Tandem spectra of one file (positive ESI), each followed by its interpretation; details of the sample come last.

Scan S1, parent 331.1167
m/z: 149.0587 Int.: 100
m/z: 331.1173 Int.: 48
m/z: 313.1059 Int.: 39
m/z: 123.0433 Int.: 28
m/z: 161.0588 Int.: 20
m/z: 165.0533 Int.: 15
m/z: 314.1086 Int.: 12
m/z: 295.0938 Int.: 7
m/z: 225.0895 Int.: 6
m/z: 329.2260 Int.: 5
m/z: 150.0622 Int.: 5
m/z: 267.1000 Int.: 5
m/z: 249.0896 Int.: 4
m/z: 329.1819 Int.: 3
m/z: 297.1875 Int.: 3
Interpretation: C18H19O6+; most likely C18H18O6 as [M+H]+. No structure assigned. Likely class: Furanoid lignans. Estimated probability 0.95. Elutes at 150 s.
Possible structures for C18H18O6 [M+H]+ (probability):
  13% 3,4-bis[(3,4-dihydroxyphenyl)methyl]oxolan-2-one, O=C1OCC(Cc2ccc(O)c(O)c2)C1Cc1ccc(O)c(O)c1
  6% O=C1OCC(Cc2cc(O)cc(O)c2)C1Cc1cc(O)cc(O)c1 (in silico)
  81% not listed
Peak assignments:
  m/z 123.0433 C7H7O2+
  m/z 149.0587 C9H9O2+ (C9H10O4 lost)
  m/z 161.0588 C10H9O2+ (C8H10O4 lost)
  m/z 165.0533 C9H9O3+ (C9H10O3 lost)
  m/z 225.0895 C15H13O2+ (C3H6O4 lost)
  m/z 249.0896 C17H13O2+ (CH6O4 lost)
  m/z 267.1000 C17H15O3+ (CH2O2 + H2O lost)
  m/z 295.0938 C18H15O4+ (2 H2O lost)
  m/z 313.1059 C18H17O5+ (H2O lost)
  m/z 331.1173 precursor

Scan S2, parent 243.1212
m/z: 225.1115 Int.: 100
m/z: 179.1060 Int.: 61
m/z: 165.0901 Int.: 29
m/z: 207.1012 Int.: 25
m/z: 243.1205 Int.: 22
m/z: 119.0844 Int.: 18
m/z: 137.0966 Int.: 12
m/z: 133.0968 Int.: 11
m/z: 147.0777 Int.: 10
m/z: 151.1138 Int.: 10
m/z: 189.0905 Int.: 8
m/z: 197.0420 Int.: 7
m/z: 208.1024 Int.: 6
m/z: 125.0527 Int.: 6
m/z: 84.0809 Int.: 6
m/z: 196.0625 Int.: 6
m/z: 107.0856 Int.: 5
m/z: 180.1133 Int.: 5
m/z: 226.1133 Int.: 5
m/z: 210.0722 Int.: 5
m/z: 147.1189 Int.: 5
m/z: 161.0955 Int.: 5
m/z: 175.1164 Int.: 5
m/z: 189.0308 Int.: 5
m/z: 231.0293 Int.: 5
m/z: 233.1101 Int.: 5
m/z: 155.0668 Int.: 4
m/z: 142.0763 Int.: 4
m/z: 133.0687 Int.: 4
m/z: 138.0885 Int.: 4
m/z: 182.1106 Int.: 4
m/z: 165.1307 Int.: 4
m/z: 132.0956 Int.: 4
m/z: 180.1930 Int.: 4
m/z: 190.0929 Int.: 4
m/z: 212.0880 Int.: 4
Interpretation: C12H19O5+; most likely C12H18O5 as [M+H]+. No structure assigned. Estimated probability 0.94. Elutes at 140 s.
Possible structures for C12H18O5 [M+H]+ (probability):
  10% O=C(O)CCC12CCCCC1(O)OC(=O)CC2
  9% O=C(O)CCC1(CCC(=O)O)CCCCC1=O
  7% O=C(O)CCCCC1C(=O)CCC1CC(=O)O (in silico)
  5% CC1CCC(CC(=O)O)C(CCC(=O)O)C1=O
  4% 3-[3-(2-carboxyethyl)-2-oxocyclohexyl]propanoic acid, O=C(O)CCC1CCCC(CCC(=O)O)C1=O
  65% not listed
Peak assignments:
  m/z 107.0856 C8H11+ (C4H8O5 lost)
  m/z 119.0844 C9H11+ (C3H8O5 lost)
  m/z 161.0955 C11H13O+ (CH6O4 lost)
  m/z 165.0901 C10H13O2+ (C2H6O3 lost)
  m/z 179.1060 C11H15O2+ (CH2O2 + H2O lost)
  m/z 189.0905 C12H13O2+ (3 H2O lost)
  m/z 207.1012 C12H15O3+ (2 H2O lost)
  m/z 225.1115 C12H17O4+ (H2O lost)
  m/z 243.1205 precursor

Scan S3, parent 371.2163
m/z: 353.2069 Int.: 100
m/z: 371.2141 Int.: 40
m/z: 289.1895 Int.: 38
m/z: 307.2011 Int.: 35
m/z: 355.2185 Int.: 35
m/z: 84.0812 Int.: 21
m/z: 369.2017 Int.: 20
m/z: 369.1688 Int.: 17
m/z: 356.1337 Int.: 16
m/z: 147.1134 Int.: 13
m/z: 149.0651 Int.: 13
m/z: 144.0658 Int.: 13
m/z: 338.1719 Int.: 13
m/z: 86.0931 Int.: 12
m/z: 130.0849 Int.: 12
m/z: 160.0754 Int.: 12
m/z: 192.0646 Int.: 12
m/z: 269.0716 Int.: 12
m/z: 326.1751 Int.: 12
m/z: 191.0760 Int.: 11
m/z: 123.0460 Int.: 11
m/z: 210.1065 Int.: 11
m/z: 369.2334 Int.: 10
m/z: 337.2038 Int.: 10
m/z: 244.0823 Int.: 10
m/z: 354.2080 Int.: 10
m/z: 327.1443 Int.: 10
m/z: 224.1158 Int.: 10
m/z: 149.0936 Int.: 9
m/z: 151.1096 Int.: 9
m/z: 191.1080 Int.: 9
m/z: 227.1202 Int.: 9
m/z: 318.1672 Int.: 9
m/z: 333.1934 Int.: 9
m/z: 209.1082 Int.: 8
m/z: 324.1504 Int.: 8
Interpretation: Ion C18H31N2O6+; neutral C18H30N2O6, RDBE 5; structure open. Elutes at 144 s.
Peak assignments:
  m/z 84.0812 C5H10N+
  m/z 130.0849 C6H12NO2+
  m/z 144.0658 C6H10NO3+
  m/z 160.0754 C10H10NO+
  m/z 192.0646 C10H10NO3+ (C8H21NO3 lost)
  m/z 289.1895 C17H25N2O2+ (CH6O4 lost)
  m/z 307.2011 C17H27N2O3+ (CH2O2 + H2O lost)
  m/z 318.1672 C18H24NO4+ (2 H2O + NH3 lost)
  m/z 338.1719 C18H26O6+•
  m/z 353.2069 C18H29N2O5+ (H2O lost)
  m/z 371.2141 precursor

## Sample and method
Sample origin: Mus musculus
Mass spectrometer: Bruker impact HD (Q-TOF)
Preparation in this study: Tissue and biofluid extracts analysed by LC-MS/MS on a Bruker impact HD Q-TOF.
Study design: Metabolomics of maternal and fetal tissues and biofluids in a mouse maternal immune stimulation (MIA) model at embryonic day 17.5. Dams were injected with saline or poly(I:C), and many organs were sampled to study the fetomaternal metabolome and the microbiome's role.
Material: feces
Time: embryonic day 17.5
Treatment: poly(I:C) (maternal immune stimulation)
Study: Maternal and fetal metabolites during MIA (mouse) E17.5
